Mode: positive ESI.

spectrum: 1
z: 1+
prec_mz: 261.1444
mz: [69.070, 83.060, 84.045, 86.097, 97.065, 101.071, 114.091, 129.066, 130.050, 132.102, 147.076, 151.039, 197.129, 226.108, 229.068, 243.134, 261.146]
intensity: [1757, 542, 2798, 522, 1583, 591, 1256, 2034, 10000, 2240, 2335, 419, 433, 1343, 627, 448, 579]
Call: Likely formula C11H20N2O5 ([M+H]+, ion C11H21N2O5+). Likely class: Carboxylic acids and derivatives. (p = 0.99). Observed at 0.6 min.
Assigned peaks: 261.146 C11H21N2O5+ (precursor); 243.134 C11H19N2O4+; 226.108 C11H16NO4+; 197.129 C10H17N2O2+; 151.039 C8H7O3+; 147.076 C5H11N2O3+; 132.102 C6H14NO2+; 130.050 C5H8NO3+; 129.066 C5H9N2O2+; 114.091 C6H12NO+; 101.071 C4H9N2O+; 97.065 C6H9O+; 86.097 C5H12N+; 84.045 C4H6NO+; 83.060 C4H7N2+; 69.070 C5H9+

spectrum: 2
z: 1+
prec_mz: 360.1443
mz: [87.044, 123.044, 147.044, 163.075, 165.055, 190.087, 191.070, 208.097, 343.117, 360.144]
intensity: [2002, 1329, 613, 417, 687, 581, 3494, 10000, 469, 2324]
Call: Composition C19H22NO6+; not identified further. (p = 0.99). Observed at 2.1 min.
Assigned peaks: 360.144 C19H22NO6+ (precursor); 208.097 C11H14NO3+; 191.070 C11H11O3+; 190.087 C11H12NO2+; 165.055 C9H9O3+; 163.075 C10H11O2+; 147.044 C9H7O2+; 123.044 C7H7O2+; 87.044 C4H7O2+

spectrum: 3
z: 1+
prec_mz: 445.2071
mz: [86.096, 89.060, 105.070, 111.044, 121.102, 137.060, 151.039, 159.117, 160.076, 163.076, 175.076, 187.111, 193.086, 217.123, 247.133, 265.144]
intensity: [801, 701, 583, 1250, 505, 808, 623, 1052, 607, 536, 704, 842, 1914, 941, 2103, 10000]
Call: C21H32O10, [M+H]+: CC(C=CC1(O)C2(C)COC1(C)CC(OC1OC(CO)C(O)C(O)C1O)C2)=CC(=O)O or an isomer (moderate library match). Compound class: Prenol lipids. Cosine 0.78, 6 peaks. Observed at 2.4 min.
Assigned peaks: 265.144 C15H21O4+; 247.133 C15H19O3+; 217.123 C14H17O2+; 193.086 C11H13O3+; 187.111 C13H15O+; 111.044 C6H7O2+

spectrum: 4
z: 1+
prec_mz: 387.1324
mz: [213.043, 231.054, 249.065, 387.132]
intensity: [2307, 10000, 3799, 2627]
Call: Unknown. Observed at 2.5 min.

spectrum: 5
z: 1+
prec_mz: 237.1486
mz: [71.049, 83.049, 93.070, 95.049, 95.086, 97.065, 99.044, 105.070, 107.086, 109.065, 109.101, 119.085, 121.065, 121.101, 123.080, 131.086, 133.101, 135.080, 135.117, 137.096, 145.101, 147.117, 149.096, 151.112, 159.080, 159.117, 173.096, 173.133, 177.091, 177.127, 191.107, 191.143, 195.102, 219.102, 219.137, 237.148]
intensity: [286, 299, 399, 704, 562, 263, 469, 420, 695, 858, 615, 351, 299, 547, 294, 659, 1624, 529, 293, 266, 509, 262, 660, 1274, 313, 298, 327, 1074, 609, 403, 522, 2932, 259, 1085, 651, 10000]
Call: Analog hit: Dihydroartemisinin | CC1CCC2C(C)C(O)OC3OC4(C)CCC1C32OO4 | [M+H-2H2O]+ | delta -12.0000 | -C. Ion formula C14H21O3+. The link is tentative. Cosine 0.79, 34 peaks. Observed at 2.5 min.
Assigned peaks: 237.148 C14H21O3+ (precursor); 191.143 C13H19O+; 191.107 C12H15O2+; 177.127 C12H17O+; 173.133 C13H17+; 173.096 C12H13O+; 159.117 C12H15+; 151.112 C10H15O+; 149.096 C10H13O+; 147.117 C11H15+; 145.101 C11H13+; 137.096 C9H13O+; 135.117 C10H15+; 135.080 C9H11O+; 133.101 C10H13+; 131.086 C10H11+; 123.080 C8H11O+; 121.101 C9H13+; 121.065 C8H9O+; 119.085 C9H11+; 109.101 C8H13+; 109.065 C7H9O+; 107.086 C8H11+; 105.070 C8H9+; 97.065 C6H9O+; 95.086 C7H11+; 95.049 C6H7O+; 93.070 C7H9+; 83.049 C5H7O+; 71.049 C4H7O+

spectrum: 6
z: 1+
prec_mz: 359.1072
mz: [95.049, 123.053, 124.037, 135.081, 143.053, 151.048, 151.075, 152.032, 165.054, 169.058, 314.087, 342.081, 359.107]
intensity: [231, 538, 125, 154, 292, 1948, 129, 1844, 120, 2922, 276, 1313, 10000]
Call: Likely formula C13H24N2O4S2 ([M+Na]+, ion C13H24N2NaO4S2+). Likely class: Carboxylic acids and derivatives. (p = 0.81). Observed at 2.8 min.
Assigned peaks: 359.107 C13H24N2NaO4S2+ (precursor); 342.081 C13H21NNaO4S2+; 314.087 C12H21NNaO3S2+; 169.058 C5H10N2NaO3+; 165.054 C9H9O3+; 152.032 C5H7NNaO3+; 151.075 C9H11O2+; 151.048 C5H8N2NaO2+; 143.053 C7H11OS+; 135.081 C9H11O+; 124.037 C4H7NNaO2+; 123.053 C4H8N2NaO+; 95.049 C6H7O+

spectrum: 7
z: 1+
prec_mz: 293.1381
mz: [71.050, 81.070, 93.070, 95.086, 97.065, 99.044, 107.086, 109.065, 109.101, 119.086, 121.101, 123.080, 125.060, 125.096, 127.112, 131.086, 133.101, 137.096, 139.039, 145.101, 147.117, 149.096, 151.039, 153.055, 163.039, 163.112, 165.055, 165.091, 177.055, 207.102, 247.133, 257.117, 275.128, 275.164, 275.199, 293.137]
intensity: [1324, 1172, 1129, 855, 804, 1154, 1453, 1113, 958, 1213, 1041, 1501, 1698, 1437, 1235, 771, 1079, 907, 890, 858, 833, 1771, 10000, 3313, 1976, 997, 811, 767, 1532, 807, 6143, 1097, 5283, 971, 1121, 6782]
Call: Composition C16H21O5+; not identified further. (p = 0.97). Observed at 3.1 min.
Assigned peaks: 293.137 C16H21O5+ (precursor); 275.128 C16H19O4+; 257.117 C16H17O3+; 247.133 C15H19O3+; 207.102 C12H15O3+; 177.055 C10H9O3+; 165.091 C10H13O2+; 165.055 C9H9O3+; 163.112 C11H15O+; 163.039 C9H7O3+; 153.055 C8H9O3+; 151.039 C8H7O3+; 149.096 C10H13O+; 147.117 C11H15+; 145.101 C11H13+; 139.039 C7H7O3+; 137.096 C9H13O+; 133.101 C10H13+; 131.086 C10H11+; 127.112 C8H15O+; 125.096 C8H13O+; 125.060 C7H9O2+; 123.080 C8H11O+; 121.101 C9H13+; 119.086 C9H11+; 109.101 C8H13+; 109.065 C7H9O+; 107.086 C8H11+; 99.044 C5H7O2+; 97.065 C6H9O+; 95.086 C7H11+; 93.070 C7H9+; 81.070 C6H9+; 71.050 C4H7O+

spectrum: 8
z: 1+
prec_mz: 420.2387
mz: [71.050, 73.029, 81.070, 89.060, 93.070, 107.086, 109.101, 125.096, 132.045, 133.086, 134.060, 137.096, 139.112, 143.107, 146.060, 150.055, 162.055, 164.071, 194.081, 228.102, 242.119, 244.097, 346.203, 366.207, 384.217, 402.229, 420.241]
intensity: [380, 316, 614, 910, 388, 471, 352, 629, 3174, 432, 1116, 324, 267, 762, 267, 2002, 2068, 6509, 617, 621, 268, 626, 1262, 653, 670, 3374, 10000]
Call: Tentative composition C23H34NO6+. (p = 0.74). Observed at 3.3 min.
Assigned peaks: 420.241 C23H34NO6+ (precursor); 402.229 C23H32NO5+; 384.217 C23H30NO4+; 366.207 C23H28NO3+; 244.097 C14H14NO3+; 228.102 C14H14NO2+; 194.081 C10H12NO3+; 164.071 C9H10NO2+; 162.055 C9H8NO2+; 150.055 C8H8NO2+; 146.060 C9H8NO+; 143.107 C8H15O2+; 139.112 C9H15O+; 137.096 C9H13O+; 134.060 C8H8NO+; 132.045 C8H6NO+; 125.096 C8H13O+; 109.101 C8H13+; 107.086 C8H11+; 93.070 C7H9+; 81.070 C6H9+; 73.029 C3H5O2+; 71.050 C4H7O+

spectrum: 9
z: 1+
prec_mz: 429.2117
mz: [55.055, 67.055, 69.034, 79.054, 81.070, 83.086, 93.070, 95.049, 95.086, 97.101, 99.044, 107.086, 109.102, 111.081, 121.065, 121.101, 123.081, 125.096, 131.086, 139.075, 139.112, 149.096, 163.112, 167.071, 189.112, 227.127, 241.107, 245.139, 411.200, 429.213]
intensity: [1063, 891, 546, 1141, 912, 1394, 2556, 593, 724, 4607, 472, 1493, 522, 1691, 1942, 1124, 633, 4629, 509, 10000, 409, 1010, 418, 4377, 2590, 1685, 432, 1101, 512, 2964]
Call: Composition C21H33O9+; not identified further. (p = 0.95). Observed at 3.5 min.
Assigned peaks: 429.213 C21H33O9+ (precursor); 411.200 C21H31O8+; 245.139 C12H21O5+; 241.107 C12H17O5+; 227.127 C12H19O4+; 189.112 C9H17O4+; 167.071 C9H11O3+; 163.112 C11H15O+; 149.096 C10H13O+; 139.112 C9H15O+; 139.075 C8H11O2+; 131.086 C10H11+; 125.096 C8H13O+; 123.081 C8H11O+; 121.101 C9H13+; 121.065 C8H9O+; 111.081 C7H11O+; 109.102 C8H13+; 107.086 C8H11+; 99.044 C5H7O2+; 97.101 C7H13+; 95.086 C7H11+; 95.049 C6H7O+; 93.070 C7H9+; 83.086 C6H11+; 81.070 C6H9+; 79.054 C6H7+; 69.034 C4H5O+; 67.055 C5H7+; 55.055 C4H7+

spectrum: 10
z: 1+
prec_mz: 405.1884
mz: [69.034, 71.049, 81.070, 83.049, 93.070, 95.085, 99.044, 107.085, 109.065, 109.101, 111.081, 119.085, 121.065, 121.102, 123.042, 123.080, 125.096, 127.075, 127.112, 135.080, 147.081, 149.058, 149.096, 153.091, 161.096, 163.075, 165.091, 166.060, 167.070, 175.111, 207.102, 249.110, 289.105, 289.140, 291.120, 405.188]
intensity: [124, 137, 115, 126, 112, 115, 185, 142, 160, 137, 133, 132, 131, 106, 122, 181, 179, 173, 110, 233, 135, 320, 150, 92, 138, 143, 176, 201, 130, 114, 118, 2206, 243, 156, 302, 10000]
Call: Likely formula C20H30O7 ([M+Na]+, ion C20H30NaO7+). (p = 0.91). Observed at 3.6 min.
Assigned peaks: 405.188 C20H30NaO7+ (precursor); 291.120 C14H20NaO5+; 289.105 C14H18NaO5+; 249.110 C12H18NaO4+; 207.102 C12H15O3+; 175.111 C12H15O+; 167.070 C9H11O3+; 165.091 C10H13O2+; 163.075 C10H11O2+; 161.096 C11H13O+; 153.091 C9H13O2+; 149.096 C10H13O+; 149.058 C7H10NaO2+; 147.081 C10H11O+; 135.080 C9H11O+; 127.112 C8H15O+; 127.075 C7H11O2+; 125.096 C8H13O+; 123.080 C8H11O+; 123.042 C5H8NaO2+; 121.102 C9H13+; 121.065 C8H9O+; 119.085 C9H11+; 111.081 C7H11O+; 109.101 C8H13+; 109.065 C7H9O+; 107.085 C8H11+; 99.044 C5H7O2+; 95.085 C7H11+; 93.070 C7H9+; 83.049 C5H7O+; 81.070 C6H9+; 71.049 C4H7O+; 69.034 C4H5O+
Possible structures for C20H30O7 [M+Na]+ (probability): Botcinin I, CCCCC(=O)C=CC(=O)OC1C(C)OC2(C)C(O)C(C)C(=O)OC2C1C, p=0.24; not listed, p=0.76

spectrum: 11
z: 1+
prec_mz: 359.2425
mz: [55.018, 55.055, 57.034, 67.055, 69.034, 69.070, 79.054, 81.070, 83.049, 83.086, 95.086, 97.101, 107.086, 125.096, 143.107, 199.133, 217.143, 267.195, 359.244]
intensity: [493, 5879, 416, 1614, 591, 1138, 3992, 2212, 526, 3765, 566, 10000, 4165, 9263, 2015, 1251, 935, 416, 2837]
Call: Best formula C19H34O6 as [M+H]+; not identified further. Observed at 3.7 min.
Assigned peaks: 359.244 C19H35O6+ (precursor); 267.195 C16H27O3+; 217.143 C11H21O4+; 199.133 C11H19O3+; 143.107 C8H15O2+; 125.096 C8H13O+; 107.086 C8H11+; 97.101 C7H13+; 95.086 C7H11+; 83.086 C6H11+; 83.049 C5H7O+; 81.070 C6H9+; 79.054 C6H7+; 69.070 C5H9+; 69.034 C4H5O+; 67.055 C5H7+; 57.034 C3H5O+; 55.055 C4H7+; 55.018 C3H3O+

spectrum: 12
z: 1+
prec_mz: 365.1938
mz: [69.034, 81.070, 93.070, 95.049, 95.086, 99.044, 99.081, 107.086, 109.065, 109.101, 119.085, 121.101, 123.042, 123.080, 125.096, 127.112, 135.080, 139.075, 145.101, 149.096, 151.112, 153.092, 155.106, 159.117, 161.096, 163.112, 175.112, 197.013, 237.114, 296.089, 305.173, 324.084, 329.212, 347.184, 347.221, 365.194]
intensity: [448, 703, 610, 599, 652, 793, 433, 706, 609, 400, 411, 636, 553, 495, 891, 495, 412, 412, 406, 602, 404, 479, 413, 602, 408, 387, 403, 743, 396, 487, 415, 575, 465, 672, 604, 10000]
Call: Likely formula C18H30O6 ([M+Na]+, ion C18H30NaO6+). (p = 0.97). Observed at 3.8 min.
Assigned peaks: 365.194 C18H30NaO6+ (precursor); 347.184 C18H28NaO5+; 305.173 C16H26NaO4+; 175.112 C12H15O+; 163.112 C11H15O+; 161.096 C11H13O+; 159.117 C12H15+; 155.106 C9H15O2+; 153.092 C9H13O2+; 151.112 C10H15O+; 149.096 C10H13O+; 145.101 C11H13+; 139.075 C8H11O2+; 135.080 C9H11O+; 127.112 C8H15O+; 125.096 C8H13O+; 123.080 C8H11O+; 123.042 C5H8NaO2+; 121.101 C9H13+; 119.085 C9H11+; 109.101 C8H13+; 109.065 C7H9O+; 107.086 C8H11+; 99.081 C6H11O+; 99.044 C5H7O2+; 95.086 C7H11+; 95.049 C6H7O+; 93.070 C7H9+; 81.070 C6H9+; 69.034 C4H5O+

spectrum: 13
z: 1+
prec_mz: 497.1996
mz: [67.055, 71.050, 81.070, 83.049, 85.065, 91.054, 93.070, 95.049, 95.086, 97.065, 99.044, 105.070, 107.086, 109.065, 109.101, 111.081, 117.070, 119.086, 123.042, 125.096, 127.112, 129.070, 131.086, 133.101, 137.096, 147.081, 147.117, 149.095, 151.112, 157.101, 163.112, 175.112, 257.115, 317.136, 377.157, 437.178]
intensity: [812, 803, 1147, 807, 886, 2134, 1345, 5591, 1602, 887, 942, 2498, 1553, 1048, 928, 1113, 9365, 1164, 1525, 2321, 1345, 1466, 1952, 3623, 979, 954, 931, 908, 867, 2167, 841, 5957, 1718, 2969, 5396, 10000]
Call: Likely formula C22H34O11 ([M+Na]+, ion C22H34NaO11+). (p = 0.95). Observed at 3.9 min.
Assigned peaks: 437.178 C20H30NaO9+; 377.157 C18H26NaO7+; 317.136 C16H22NaO5+; 257.115 C14H18NaO3+; 175.112 C12H15O+; 163.112 C11H15O+; 157.101 C12H13+; 151.112 C10H15O+; 147.117 C11H15+; 147.081 C10H11O+; 137.096 C9H13O+; 133.101 C10H13+; 131.086 C10H11+; 129.070 C10H9+; 127.112 C8H15O+; 125.096 C8H13O+; 123.042 C5H8NaO2+; 119.086 C9H11+; 117.070 C9H9+; 111.081 C7H11O+; 109.101 C8H13+; 109.065 C7H9O+; 107.086 C8H11+; 105.070 C8H9+; 99.044 C5H7O2+; 97.065 C6H9O+; 95.086 C7H11+; 95.049 C6H7O+; 93.070 C7H9+; 91.054 C7H7+; 85.065 C5H9O+; 83.049 C5H7O+; 81.070 C6H9+; 71.050 C4H7O+; 67.055 C5H7+

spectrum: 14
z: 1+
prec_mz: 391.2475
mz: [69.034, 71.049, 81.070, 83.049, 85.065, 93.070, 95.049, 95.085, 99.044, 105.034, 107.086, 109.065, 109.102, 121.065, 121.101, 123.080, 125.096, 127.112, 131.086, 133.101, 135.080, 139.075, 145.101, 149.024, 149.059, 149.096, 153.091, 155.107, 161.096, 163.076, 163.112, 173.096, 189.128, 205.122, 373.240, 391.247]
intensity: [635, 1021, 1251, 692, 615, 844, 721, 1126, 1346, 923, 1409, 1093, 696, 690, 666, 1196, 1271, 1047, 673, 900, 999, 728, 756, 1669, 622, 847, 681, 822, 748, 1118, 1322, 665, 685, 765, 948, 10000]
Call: Tentative composition C23H35O5+. (p = 0.88). Observed at 3.9 min.
Assigned peaks: 391.247 C23H35O5+ (precursor); 205.122 C13H17O2+; 189.128 C13H17O+; 173.096 C12H13O+; 163.112 C11H15O+; 163.076 C10H11O2+; 161.096 C11H13O+; 155.107 C9H15O2+; 153.091 C9H13O2+; 149.096 C10H13O+; 149.059 C9H9O2+; 149.024 C8H5O3+; 145.101 C11H13+; 139.075 C8H11O2+; 135.080 C9H11O+; 133.101 C10H13+; 131.086 C10H11+; 127.112 C8H15O+; 125.096 C8H13O+; 123.080 C8H11O+; 121.101 C9H13+; 121.065 C8H9O+; 109.102 C8H13+; 109.065 C7H9O+; 107.086 C8H11+; 105.034 C7H5O+; 99.044 C5H7O2+; 95.085 C7H11+; 95.049 C6H7O+; 93.070 C7H9+; 85.065 C5H9O+; 83.049 C5H7O+; 81.070 C6H9+; 71.049 C4H7O+; 69.034 C4H5O+
Possible structures for C23H34O5 [M+H]+ (probability): ALFADOLONE (aDOLONE) ACETATE, BP STANDARD, CC(=O)OCC(=O)C1CCC2C3CCC4CC(O)CCC4(C)C3C(=O)CC12C, p=0.26; not listed, p=0.74

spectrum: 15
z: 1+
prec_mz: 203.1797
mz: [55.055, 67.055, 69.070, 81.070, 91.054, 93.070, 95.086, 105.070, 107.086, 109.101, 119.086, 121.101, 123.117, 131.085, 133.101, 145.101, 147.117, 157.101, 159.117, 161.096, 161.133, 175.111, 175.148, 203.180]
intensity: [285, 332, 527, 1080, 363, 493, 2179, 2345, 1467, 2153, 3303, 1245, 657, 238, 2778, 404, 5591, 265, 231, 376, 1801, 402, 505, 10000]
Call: Composition C15H23+; not identified further. (p = 1.00). Observed at 4.2 min.
Assigned peaks: 203.180 C15H23+ (precursor); 175.148 C13H19+; 161.133 C12H17+; 159.117 C12H15+; 147.117 C11H15+; 145.101 C11H13+; 133.101 C10H13+; 131.085 C10H11+; 123.117 C9H15+; 121.101 C9H13+; 119.086 C9H11+; 109.101 C8H13+; 107.086 C8H11+; 105.070 C8H9+; 95.086 C7H11+; 93.070 C7H9+; 91.054 C7H7+; 81.070 C6H9+; 69.070 C5H9+; 67.055 C5H7+; 55.055 C4H7+

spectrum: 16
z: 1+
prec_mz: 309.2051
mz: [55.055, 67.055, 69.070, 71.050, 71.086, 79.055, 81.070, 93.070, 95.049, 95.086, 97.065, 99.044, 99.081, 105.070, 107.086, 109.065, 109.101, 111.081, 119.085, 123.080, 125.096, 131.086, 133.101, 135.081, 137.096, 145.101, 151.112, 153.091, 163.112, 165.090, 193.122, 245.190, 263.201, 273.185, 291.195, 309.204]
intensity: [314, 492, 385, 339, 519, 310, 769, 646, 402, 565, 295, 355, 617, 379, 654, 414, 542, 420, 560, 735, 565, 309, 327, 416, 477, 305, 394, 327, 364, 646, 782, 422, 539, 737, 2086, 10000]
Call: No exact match. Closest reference: FA 18:3;O2 ([M+H-H2O]+ 293.2111), shifted by +15.9949 (+O). Ion formula C18H29O4+. The scaffold is a hypothesis. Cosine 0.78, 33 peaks. Observed at 4.2 min.
Assigned peaks: 309.204 C18H29O4+ (precursor); 291.195 C18H27O3+; 193.122 C12H17O2+; 165.090 C10H13O2+; 163.112 C11H15O+; 153.091 C9H13O2+; 151.112 C10H15O+; 145.101 C11H13+; 137.096 C9H13O+; 135.081 C9H11O+; 133.101 C10H13+; 131.086 C10H11+; 125.096 C8H13O+; 123.080 C8H11O+; 119.085 C9H11+; 111.081 C7H11O+; 109.101 C8H13+; 109.065 C7H9O+; 107.086 C8H11+; 105.070 C8H9+; 99.081 C6H11O+; 99.044 C5H7O2+; 97.065 C6H9O+; 95.086 C7H11+; 95.049 C6H7O+; 93.070 C7H9+; 81.070 C6H9+; 79.055 C6H7+; 71.050 C4H7O+; 69.070 C5H9+; 67.055 C5H7+; 55.055 C4H7+

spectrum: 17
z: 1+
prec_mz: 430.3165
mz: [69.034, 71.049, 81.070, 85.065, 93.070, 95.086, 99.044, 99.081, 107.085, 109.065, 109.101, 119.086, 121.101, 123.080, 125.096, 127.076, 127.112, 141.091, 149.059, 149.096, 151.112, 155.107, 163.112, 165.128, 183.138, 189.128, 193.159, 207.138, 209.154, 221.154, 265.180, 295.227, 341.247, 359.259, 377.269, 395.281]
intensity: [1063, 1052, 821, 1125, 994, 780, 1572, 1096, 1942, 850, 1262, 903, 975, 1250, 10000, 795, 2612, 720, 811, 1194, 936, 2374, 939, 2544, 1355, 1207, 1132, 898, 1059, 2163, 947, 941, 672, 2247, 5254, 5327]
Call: Likely formula C23H40O6 ([M+NH4]+, ion C23H44NO6+). (p = 0.90). Observed at 4.2 min.
Assigned peaks: 395.281 C23H39O5+; 377.269 C23H37O4+; 359.259 C23H35O3+; 341.247 C23H33O2+; 295.227 C18H31O3+; 221.154 C14H21O2+; 209.154 C13H21O2+; 207.138 C13H19O2+; 193.159 C13H21O+; 189.128 C13H17O+; 183.138 C11H19O2+; 165.128 C11H17O+; 163.112 C11H15O+; 155.107 C9H15O2+; 151.112 C10H15O+; 149.096 C10H13O+; 149.059 C9H9O2+; 141.091 C8H13O2+; 127.112 C8H15O+; 127.076 C7H11O2+; 125.096 C8H13O+; 123.080 C8H11O+; 121.101 C9H13+; 119.086 C9H11+; 109.101 C8H13+; 109.065 C7H9O+; 107.085 C8H11+; 99.081 C6H11O+; 99.044 C5H7O2+; 95.086 C7H11+; 93.070 C7H9+; 85.065 C5H9O+; 81.070 C6H9+; 71.049 C4H7O+; 69.034 C4H5O+

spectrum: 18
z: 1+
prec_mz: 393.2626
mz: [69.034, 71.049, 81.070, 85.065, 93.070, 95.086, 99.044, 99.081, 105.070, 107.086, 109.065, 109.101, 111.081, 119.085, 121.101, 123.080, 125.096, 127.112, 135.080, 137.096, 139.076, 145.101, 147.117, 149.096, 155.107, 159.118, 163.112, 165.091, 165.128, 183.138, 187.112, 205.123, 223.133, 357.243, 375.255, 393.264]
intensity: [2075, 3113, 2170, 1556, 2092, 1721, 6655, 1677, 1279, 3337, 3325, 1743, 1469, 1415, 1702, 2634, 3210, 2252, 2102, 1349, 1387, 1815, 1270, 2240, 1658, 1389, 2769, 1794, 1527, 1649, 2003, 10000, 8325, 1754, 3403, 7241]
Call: Composition C23H37O5+; not identified further. (p = 0.98). Observed at 4.4 min.
Assigned peaks: 393.264 C23H37O5+ (precursor); 357.243 C23H33O3+; 223.133 C13H19O3+; 205.123 C13H17O2+; 187.112 C13H15O+; 183.138 C11H19O2+; 165.128 C11H17O+; 165.091 C10H13O2+; 163.112 C11H15O+; 159.118 C12H15+; 155.107 C9H15O2+; 149.096 C10H13O+; 147.117 C11H15+; 145.101 C11H13+; 139.076 C8H11O2+; 137.096 C9H13O+; 135.080 C9H11O+; 127.112 C8H15O+; 125.096 C8H13O+; 123.080 C8H11O+; 121.101 C9H13+; 119.085 C9H11+; 111.081 C7H11O+; 109.101 C8H13+; 109.065 C7H9O+; 107.086 C8H11+; 105.070 C8H9+; 99.081 C6H11O+; 99.044 C5H7O2+; 95.086 C7H11+; 93.070 C7H9+; 85.065 C5H9O+; 81.070 C6H9+; 71.049 C4H7O+; 69.034 C4H5O+

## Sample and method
Source: Homo sapiens
Acquired on: Q Exactive
Extract: ethanol-water (1:1)
Clinical group: Staphylococcus aureus device infection
Treatment: bacteriophage therapy with antibiotics
Time: day 22
Method: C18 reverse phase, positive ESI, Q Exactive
Material: skin swab
Title: Bacteriophage
MassIVE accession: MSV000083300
